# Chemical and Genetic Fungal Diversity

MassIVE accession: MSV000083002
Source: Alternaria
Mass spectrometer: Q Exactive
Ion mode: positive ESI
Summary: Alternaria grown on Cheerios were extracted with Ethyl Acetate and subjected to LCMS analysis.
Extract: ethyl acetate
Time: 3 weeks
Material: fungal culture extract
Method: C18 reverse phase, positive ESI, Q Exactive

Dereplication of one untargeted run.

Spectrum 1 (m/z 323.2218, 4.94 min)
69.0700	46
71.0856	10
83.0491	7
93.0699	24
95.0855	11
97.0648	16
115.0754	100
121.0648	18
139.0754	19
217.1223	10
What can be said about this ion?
Best ion formula, uncertain: C19H31O4+.
Annotated peaks: 139.0754: C8H11O2+; 121.0648: C8H9O+; 115.0754: C6H11O2+; 97.0648: C6H9O+; 95.0855: C7H11+; 93.0699: C7H9+; 83.0491: C5H7O+; 71.0856: C5H11+; 69.0700: C5H9+

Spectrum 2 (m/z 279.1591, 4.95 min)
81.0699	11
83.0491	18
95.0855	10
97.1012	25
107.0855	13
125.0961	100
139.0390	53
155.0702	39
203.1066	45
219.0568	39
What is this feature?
The ion is C16H23O4+.
Annotated peaks: 203.1066: C13H15O2+ (C3H8O2 lost); 155.0702: C8H11O3+; 139.0390: C7H7O3+; 125.0961: C8H13O+; 107.0855: C8H11+; 97.1012: C7H13+; 95.0855: C7H11+; 83.0491: C5H7O+; 81.0699: C6H9+

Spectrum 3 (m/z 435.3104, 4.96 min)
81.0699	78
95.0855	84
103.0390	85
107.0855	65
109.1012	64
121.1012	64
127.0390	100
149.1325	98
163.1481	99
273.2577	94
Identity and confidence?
The ion is C26H43O5+.
Annotated peaks: 273.2577: C20H33+; 163.1481: C12H19+; 149.1325: C11H17+; 127.0390: C6H7O3+; 109.1012: C8H13+; 107.0855: C8H11+; 103.0390: C4H7O3+; 95.0855: C7H11+; 81.0699: C6H9+

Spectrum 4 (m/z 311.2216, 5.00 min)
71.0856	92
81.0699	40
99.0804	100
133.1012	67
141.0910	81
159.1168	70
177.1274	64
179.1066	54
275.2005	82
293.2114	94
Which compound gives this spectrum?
The ion is C18H31O4+.
Annotated peaks: 293.2114: C18H29O3+ (H2O lost); 275.2005: C18H27O2+ (2 H2O lost); 179.1066: C11H15O2+; 177.1274: C12H17O+; 159.1168: C12H15+; 141.0910: C8H13O2+; 99.0804: C6H11O+; 81.0699: C6H9+; 71.0856: C5H11+

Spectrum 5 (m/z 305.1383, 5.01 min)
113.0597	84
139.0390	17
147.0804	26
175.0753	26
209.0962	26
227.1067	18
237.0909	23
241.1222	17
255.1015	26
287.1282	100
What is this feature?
The ion is C17H21O5+.
Annotated peaks: 287.1282: C17H19O4+ (H2O lost); 255.1015: C16H15O3+ (CH6O2 lost); 241.1222: C16H17O2+ (CH2O2 + H2O lost); 237.0909: C16H13O2+ (CH8O3 lost); 227.1067: C15H15O2+ (C2H6O3 lost); 209.0962: C15H13O+ (C2H8O4 lost); 175.0753: C11H11O2+; 147.0804: C10H11O+; 139.0390: C7H7O3+; 113.0597: C6H9O2+

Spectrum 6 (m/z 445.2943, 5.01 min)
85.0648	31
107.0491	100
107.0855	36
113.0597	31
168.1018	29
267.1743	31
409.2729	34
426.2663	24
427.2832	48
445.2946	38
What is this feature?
The ion is C27H41O5+.
Annotated peaks: 445.2946: precursor; 427.2832: C27H39O4+ (H2O lost); 409.2729: C27H37O3+ (2 H2O lost); 267.1743: C19H23O+; 113.0597: C6H9O2+; 107.0855: C8H11+; 107.0491: C7H7O+; 85.0648: C5H9O+

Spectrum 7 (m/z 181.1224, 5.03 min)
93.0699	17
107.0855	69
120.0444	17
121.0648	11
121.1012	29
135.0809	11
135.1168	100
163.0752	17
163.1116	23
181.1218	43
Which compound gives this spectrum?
[M+H]+ of C11H16O2. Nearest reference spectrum Dihydroactinidiolide, CC12CCCC(C)(C)C1=CC(=O)O2; the fit is partial, so an isomer is as likely.
Annotated peaks: 181.1218: precursor; 163.1116: C11H15O+ (H2O lost); 121.0648: C8H9O+ (C3H8O lost); 107.0855: C8H11+ (C3H6O2 lost); 93.0699: C7H9+ (C4H8O2 lost)

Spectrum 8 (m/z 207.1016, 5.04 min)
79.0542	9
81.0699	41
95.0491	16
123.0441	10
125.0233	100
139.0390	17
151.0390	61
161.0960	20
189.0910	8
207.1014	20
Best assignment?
The ion is C12H15O3+.
Annotated peaks: 207.1014: precursor; 189.0910: C12H13O2+ (H2O lost); 161.0960: C11H13O+ (CH2O2 lost); 151.0390: C8H7O3+ (C4H8 lost); 139.0390: C7H7O3+ (C5H8 lost); 125.0233: C6H5O3+ (C6H10 lost); 123.0441: C7H7O2+ (C5H8O lost); 95.0491: C6H7O+; 81.0699: C6H9+; 79.0542: C6H7+

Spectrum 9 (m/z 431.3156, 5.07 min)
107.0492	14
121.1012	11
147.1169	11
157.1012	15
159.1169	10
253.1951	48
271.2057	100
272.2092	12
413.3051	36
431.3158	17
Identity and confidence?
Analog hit: diosgenin | CC1CCC2(OC1)OC1CC3C4CC=C5CC(O)CCC5(C)C4CCC3(C)C1C2C | [M+H]+ | delta +15.9949 | +O. Formula C27H42O4, [M+H]+. Most simply an extra oxygen (hydroxylated or oxidized form), position undetermined. Treat the relationship as a lead only.
Annotated peaks: 431.3158: precursor; 271.2057: C19H27O+; 253.1951: C19H25+; 159.1169: C12H15+; 157.1012: C12H13+; 107.0492: C7H7O+

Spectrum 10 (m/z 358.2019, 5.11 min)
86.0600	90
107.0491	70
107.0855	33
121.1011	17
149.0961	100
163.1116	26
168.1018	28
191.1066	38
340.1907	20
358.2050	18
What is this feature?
Best ion formula, uncertain: C21H28NO4+.
Annotated peaks: 358.2050: precursor; 340.1907: C21H26NO3+ (H2O lost); 191.1066: C12H15O2+; 168.1018: C9H14NO2+; 163.1116: C11H15O+; 149.0961: C10H13O+; 107.0855: C8H11+; 107.0491: C7H7O+; 86.0600: C4H8NO+

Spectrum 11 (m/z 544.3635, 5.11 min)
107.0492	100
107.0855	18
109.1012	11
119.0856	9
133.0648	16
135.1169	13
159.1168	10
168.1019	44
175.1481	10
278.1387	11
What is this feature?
Best ion formula, uncertain: C32H50NO6+.
Annotated peaks: 278.1387: C15H20NO4+; 175.1481: C13H19+; 168.1019: C9H14NO2+; 159.1168: C12H15+; 133.0648: C9H9O+; 119.0856: C9H11+; 109.1012: C8H13+; 107.0855: C8H11+; 107.0492: C7H7O+

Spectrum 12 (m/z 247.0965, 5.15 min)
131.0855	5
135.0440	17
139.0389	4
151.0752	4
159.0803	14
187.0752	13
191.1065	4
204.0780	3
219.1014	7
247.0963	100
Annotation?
The ion is C14H15O4+.
Annotated peaks: 247.0963: precursor; 219.1014: C13H15O3+ (CO lost); 204.0780: C12H12O3+•; 191.1065: C12H15O2+ (C2O2 lost); 187.0752: C12H11O2+ (C2H4O2 lost); 159.0803: C11H11O+ (C3H4O3 lost); 151.0752: C9H11O2+ (C5H4O2 lost); 139.0389: C7H7O3+; 135.0440: C8H7O2+; 131.0855: C10H11+

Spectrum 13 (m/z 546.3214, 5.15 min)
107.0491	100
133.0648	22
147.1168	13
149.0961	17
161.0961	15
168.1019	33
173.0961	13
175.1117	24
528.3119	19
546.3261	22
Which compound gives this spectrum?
Best ion formula, uncertain: C34H44NO5+.
Annotated peaks: 546.3261: precursor; 528.3119: C34H42NO4+ (H2O lost); 175.1117: C12H15O+; 173.0961: C12H13O+; 168.1019: C9H14NO2+; 161.0961: C11H13O+; 149.0961: C10H13O+; 133.0648: C9H9O+; 107.0491: C7H7O+

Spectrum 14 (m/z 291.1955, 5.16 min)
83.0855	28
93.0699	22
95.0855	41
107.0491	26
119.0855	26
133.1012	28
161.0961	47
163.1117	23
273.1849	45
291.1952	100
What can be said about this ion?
Level 3: related to FA 18:4, with +O -H2 (+13.9793 Da). That gives C18H26O3 ([M+H]+). The link is tentative.
Annotated peaks: 291.1952: precursor; 273.1849: C18H25O2+ (H2O lost); 163.1117: C11H15O+; 161.0961: C11H13O+; 119.0855: C9H11+; 107.0491: C7H7O+; 95.0855: C7H11+; 93.0699: C7H9+; 83.0855: C6H11+

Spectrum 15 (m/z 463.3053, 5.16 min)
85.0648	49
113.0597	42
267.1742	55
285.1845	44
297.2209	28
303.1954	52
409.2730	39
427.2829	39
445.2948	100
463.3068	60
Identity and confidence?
Best ion formula, uncertain: C27H43O6+.
Annotated peaks: 463.3068: precursor; 445.2948: C27H41O5+ (H2O lost); 427.2829: C27H39O4+ (2 H2O lost); 409.2730: C27H37O3+ (3 H2O lost); 303.1954: C19H27O3+; 297.2209: C21H29O+; 285.1845: C19H25O2+; 113.0597: C6H9O2+; 85.0648: C5H9O+

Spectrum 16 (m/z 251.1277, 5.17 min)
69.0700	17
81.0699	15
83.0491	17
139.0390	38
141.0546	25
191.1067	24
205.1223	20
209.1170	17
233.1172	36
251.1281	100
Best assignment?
The ion is C14H19O4+.
Annotated peaks: 251.1281: precursor; 233.1172: C14H17O3+ (H2O lost); 209.1170: C12H17O3+ (C2H2O lost); 205.1223: C13H17O2+ (CH2O2 lost); 191.1067: C12H15O2+ (C2H4O2 lost); 141.0546: C7H9O3+; 139.0390: C7H7O3+; 83.0491: C5H7O+; 81.0699: C6H9+; 69.0700: C5H9+

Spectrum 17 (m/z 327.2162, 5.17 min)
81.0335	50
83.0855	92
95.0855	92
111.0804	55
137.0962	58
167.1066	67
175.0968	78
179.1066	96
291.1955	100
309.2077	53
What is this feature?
The ion is C18H31O5+.
Annotated peaks: 291.1955: C18H27O3+ (2 H2O lost); 179.1066: C11H15O2+; 175.0968: C8H15O4+; 167.1066: C10H15O2+; 137.0962: C9H13O+; 111.0804: C7H11O+; 95.0855: C7H11+; 83.0855: C6H11+; 81.0335: C5H5O+

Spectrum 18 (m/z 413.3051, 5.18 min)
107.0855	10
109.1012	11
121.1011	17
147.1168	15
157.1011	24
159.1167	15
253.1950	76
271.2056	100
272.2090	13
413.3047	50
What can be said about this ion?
The ion is C27H41O3+.
Annotated peaks: 413.3047: precursor; 271.2056: C19H27O+; 253.1950: C19H25+; 159.1167: C12H15+; 157.1011: C12H13+; 109.1012: C8H13+; 107.0855: C8H11+

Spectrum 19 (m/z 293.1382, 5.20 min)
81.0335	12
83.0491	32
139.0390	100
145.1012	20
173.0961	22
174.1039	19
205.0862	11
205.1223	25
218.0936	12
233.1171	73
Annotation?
The ion is C16H21O5+.
Annotated peaks: 233.1171: C14H17O3+ (C2H4O2 lost); 218.0936: C13H14O3+•; 205.1223: C13H17O2+ (C3H4O3 lost); 205.0862: C12H13O3+ (C4H8O2 lost); 174.1039: C12H14O+•; 173.0961: C12H13O+; 145.1012: C11H13+; 139.0390: C7H7O3+; 83.0491: C5H7O+; 81.0335: C5H5O+

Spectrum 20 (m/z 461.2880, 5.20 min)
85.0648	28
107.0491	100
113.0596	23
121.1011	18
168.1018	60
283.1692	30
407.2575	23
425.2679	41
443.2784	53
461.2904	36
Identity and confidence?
The ion is C27H41O6+.
Annotated peaks: 461.2904: precursor; 443.2784: C27H39O5+ (H2O lost); 425.2679: C27H37O4+ (2 H2O lost); 407.2575: C27H35O3+ (3 H2O lost); 283.1692: C19H23O2+; 113.0596: C6H9O2+; 107.0491: C7H7O+; 85.0648: C5H9O+

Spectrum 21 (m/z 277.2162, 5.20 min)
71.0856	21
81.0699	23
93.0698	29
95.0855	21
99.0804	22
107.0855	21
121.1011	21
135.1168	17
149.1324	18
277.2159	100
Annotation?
The ion is C18H29O2+.
Annotated peaks: 277.2159: precursor; 149.1324: C11H17+; 107.0855: C8H11+; 99.0804: C6H11O+; 95.0855: C7H11+; 93.0698: C7H9+; 81.0699: C6H9+; 71.0856: C5H11+

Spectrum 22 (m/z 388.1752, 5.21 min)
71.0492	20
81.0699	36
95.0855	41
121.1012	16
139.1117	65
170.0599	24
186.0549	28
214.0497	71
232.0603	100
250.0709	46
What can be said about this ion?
The ion is C21H26NO6+.
Annotated peaks: 250.0709: C12H12NO5+; 232.0603: C12H10NO4+; 214.0497: C12H8NO3+; 186.0549: C11H8NO2+; 170.0599: C11H8NO+; 139.1117: C9H15O+; 95.0855: C7H11+; 81.0699: C6H9+; 71.0492: C4H7O+

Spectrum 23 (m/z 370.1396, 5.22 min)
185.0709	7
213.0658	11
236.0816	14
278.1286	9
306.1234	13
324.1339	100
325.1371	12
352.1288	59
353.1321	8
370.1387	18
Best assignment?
Ion C19H20N3O5+, likely [M+H]+ of C19H19N3O5; structure open.
Annotated peaks: 370.1387: precursor; 352.1288: C19H18N3O4+ (H2O lost); 324.1339: C18H18N3O3+ (CH2O2 lost); 306.1234: C18H16N3O2+ (CH2O2 + H2O lost); 278.1286: C17H16N3O+ (C2H4O4 lost); 236.0816: C14H10N3O+; 213.0658: C12H9N2O2+; 185.0709: C11H9N2O+

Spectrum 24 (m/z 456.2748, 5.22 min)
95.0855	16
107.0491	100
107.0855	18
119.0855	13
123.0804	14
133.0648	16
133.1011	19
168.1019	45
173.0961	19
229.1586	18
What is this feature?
The ion is C27H38NO5+.
Annotated peaks: 229.1586: C16H21O+; 173.0961: C12H13O+; 168.1019: C9H14NO2+; 133.0648: C9H9O+; 123.0804: C8H11O+; 119.0855: C9H11+; 107.0855: C8H11+; 107.0491: C7H7O+; 95.0855: C7H11+

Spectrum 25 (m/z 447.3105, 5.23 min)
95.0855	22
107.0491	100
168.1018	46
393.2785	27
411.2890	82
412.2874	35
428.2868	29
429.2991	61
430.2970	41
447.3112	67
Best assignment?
The ion is C27H43O5+.
Annotated peaks: 447.3112: precursor; 429.2991: C27H41O4+ (H2O lost); 411.2890: C27H39O3+ (2 H2O lost); 393.2785: C27H37O2+ (3 H2O lost); 107.0491: C7H7O+; 95.0855: C7H11+

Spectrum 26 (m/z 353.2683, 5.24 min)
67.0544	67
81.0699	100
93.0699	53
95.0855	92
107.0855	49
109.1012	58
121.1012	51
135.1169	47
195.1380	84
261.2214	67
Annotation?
Lipid MG 18:3 (C21H36O4, [M+H]+); chains and positions are not fixed.
Annotated peaks: 261.2214: C18H29O+ (C3H8O3 lost); 195.1380: C12H19O2+; 109.1012: C8H13+; 107.0855: C8H11+; 95.0855: C7H11+; 93.0699: C7H9+; 81.0699: C6H9+; 67.0544: C5H7+

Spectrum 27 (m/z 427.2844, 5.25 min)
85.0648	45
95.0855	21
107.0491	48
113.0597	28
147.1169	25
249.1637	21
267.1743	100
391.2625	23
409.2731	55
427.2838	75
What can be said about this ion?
The ion is C27H39O4+.
Annotated peaks: 427.2838: precursor; 409.2731: C27H37O3+ (H2O lost); 391.2625: C27H35O2+ (2 H2O lost); 267.1743: C19H23O+; 249.1637: C19H21+; 113.0597: C6H9O2+; 107.0491: C7H7O+; 95.0855: C7H11+; 85.0648: C5H9O+

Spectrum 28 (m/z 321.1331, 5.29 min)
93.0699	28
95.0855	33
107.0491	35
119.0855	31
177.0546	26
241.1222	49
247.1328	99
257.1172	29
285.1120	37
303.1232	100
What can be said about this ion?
Ion C17H21O6+, likely [M+H]+ of C17H20O6; structure open.
Annotated peaks: 303.1232: C17H19O5+ (H2O lost); 285.1120: C17H17O4+ (2 H2O lost); 257.1172: C16H17O3+ (CH2O2 + H2O lost); 247.1328: C15H19O3+ (C2H2O3 lost); 241.1222: C16H17O2+ (CH4O4 lost); 177.0546: C10H9O3+; 119.0855: C9H11+; 107.0491: C7H7O+; 95.0855: C7H11+; 93.0699: C7H9+

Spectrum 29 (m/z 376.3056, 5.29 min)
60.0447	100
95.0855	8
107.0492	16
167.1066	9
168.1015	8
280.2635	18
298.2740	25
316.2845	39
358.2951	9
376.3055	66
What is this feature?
Ion C20H42NO5+, likely [M+H]+ of C20H41NO5; structure open.
Annotated peaks: 376.3055: precursor; 358.2951: C20H40NO4+ (H2O lost); 316.2845: C18H38NO3+ (C2H4O2 lost); 298.2740: C18H36NO2+ (C2H6O3 lost); 280.2635: C18H34NO+ (C2H8O4 lost); 168.1015: C9H14NO2+; 167.1066: C10H15O2+; 107.0492: C7H7O+; 95.0855: C7H11+; 60.0447: C2H6NO+

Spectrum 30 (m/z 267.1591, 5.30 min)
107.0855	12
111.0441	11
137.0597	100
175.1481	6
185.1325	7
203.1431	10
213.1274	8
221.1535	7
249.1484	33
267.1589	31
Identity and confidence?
The ion is C15H23O4+.
Annotated peaks: 267.1589: precursor; 249.1484: C15H21O3+ (H2O lost); 221.1535: C14H21O2+ (CH2O2 lost); 213.1274: C15H17O+ (3 H2O lost); 203.1431: C14H19O+ (CH2O2 + H2O lost); 185.1325: C14H17+ (CH6O4 lost); 175.1481: C13H19+ (C2H4O4 lost); 137.0597: C8H9O2+; 111.0441: C6H7O2+; 107.0855: C8H11+

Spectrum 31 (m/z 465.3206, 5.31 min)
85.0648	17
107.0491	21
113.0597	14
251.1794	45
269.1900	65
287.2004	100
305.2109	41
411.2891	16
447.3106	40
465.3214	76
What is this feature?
The ion is C27H45O6+.
Annotated peaks: 465.3214: precursor; 447.3106: C27H43O5+ (H2O lost); 411.2891: C27H39O3+ (3 H2O lost); 305.2109: C19H29O3+; 287.2004: C19H27O2+; 251.1794: C19H23+; 113.0597: C6H9O2+; 107.0491: C7H7O+; 85.0648: C5H9O+

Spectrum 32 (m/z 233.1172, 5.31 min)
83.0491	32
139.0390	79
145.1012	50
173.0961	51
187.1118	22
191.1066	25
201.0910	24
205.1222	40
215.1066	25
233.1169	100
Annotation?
The ion is C14H17O3+.
Annotated peaks: 233.1169: precursor; 215.1066: C14H15O2+ (H2O lost); 205.1222: C13H17O2+ (CO lost); 201.0910: C13H13O2+ (CH4O lost); 191.1066: C12H15O2+ (C2H2O lost); 187.1118: C13H15O+ (CH2O2 lost); 173.0961: C12H13O+ (C2H4O2 lost); 145.1012: C11H13+ (C3H4O3 lost); 139.0390: C7H7O3+ (C7H10 lost); 83.0491: C5H7O+

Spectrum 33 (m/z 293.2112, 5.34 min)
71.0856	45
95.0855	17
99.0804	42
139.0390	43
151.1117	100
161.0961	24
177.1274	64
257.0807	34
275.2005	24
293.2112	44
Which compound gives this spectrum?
The ion is C18H29O3+.
Annotated peaks: 293.2112: precursor; 275.2005: C18H27O2+ (H2O lost); 177.1274: C12H17O+; 161.0961: C11H13O+; 151.1117: C10H15O+; 139.0390: C7H7O3+; 99.0804: C6H11O+; 95.0855: C7H11+; 71.0856: C5H11+

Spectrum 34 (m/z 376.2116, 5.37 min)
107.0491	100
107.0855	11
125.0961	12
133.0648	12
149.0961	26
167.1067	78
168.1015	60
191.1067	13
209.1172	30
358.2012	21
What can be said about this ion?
Ion C21H30NO5+, likely [M+H]+ of C21H29NO5; structure open.
Annotated peaks: 358.2012: C21H28NO4+ (H2O lost); 209.1172: C12H17O3+; 191.1067: C12H15O2+; 168.1015: C9H14NO2+; 167.1067: C10H15O2+; 149.0961: C10H13O+; 133.0648: C9H9O+; 125.0961: C8H13O+; 107.0855: C8H11+; 107.0491: C7H7O+

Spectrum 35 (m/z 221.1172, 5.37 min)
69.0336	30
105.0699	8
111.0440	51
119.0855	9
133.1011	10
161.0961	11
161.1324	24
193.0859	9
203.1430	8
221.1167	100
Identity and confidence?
The ion is C13H17O3+.
Annotated peaks: 221.1167: precursor; 193.0859: C11H13O3+ (C2H4 lost); 161.0961: C11H13O+ (C2H4O2 lost); 119.0855: C9H11+; 111.0440: C6H7O2+; 105.0699: C8H9+; 69.0336: C4H5O+

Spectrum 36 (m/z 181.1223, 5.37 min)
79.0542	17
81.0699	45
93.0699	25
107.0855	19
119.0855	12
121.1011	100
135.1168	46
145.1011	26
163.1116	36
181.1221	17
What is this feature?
Ion C11H17O2+, likely [M+H]+ of C11H16O2; structure open.
Annotated peaks: 181.1221: precursor; 163.1116: C11H15O+ (H2O lost); 145.1011: C11H13+ (2 H2O lost); 119.0855: C9H11+ (C2H6O2 lost); 107.0855: C8H11+ (C3H6O2 lost); 93.0699: C7H9+ (C4H8O2 lost); 81.0699: C6H9+; 79.0542: C6H7+

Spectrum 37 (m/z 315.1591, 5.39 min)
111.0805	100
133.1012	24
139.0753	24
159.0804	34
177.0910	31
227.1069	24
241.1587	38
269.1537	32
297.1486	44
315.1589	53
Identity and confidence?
The ion is C19H23O4+.
Annotated peaks: 315.1589: precursor; 297.1486: C19H21O3+ (H2O lost); 269.1537: C18H21O2+ (CH2O2 lost); 241.1587: C17H21O+ (C2H2O3 lost); 227.1069: C15H15O2+ (C4H8O2 lost); 177.0910: C11H13O2+; 159.0804: C11H11O+; 139.0753: C8H11O2+; 111.0805: C7H11O+

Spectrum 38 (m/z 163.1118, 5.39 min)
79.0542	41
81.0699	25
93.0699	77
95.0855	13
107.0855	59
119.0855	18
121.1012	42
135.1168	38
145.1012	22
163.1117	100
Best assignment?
The ion is C11H15O+.
Annotated peaks: 163.1117: precursor; 145.1012: C11H13+ (H2O lost); 119.0855: C9H11+ (C2H4O lost); 107.0855: C8H11+ (C3H4O lost); 95.0855: C7H11+ (C4H4O lost); 93.0699: C7H9+ (C4H6O lost); 81.0699: C6H9+ (C5H6O lost); 79.0542: C6H7+ (C5H8O lost)
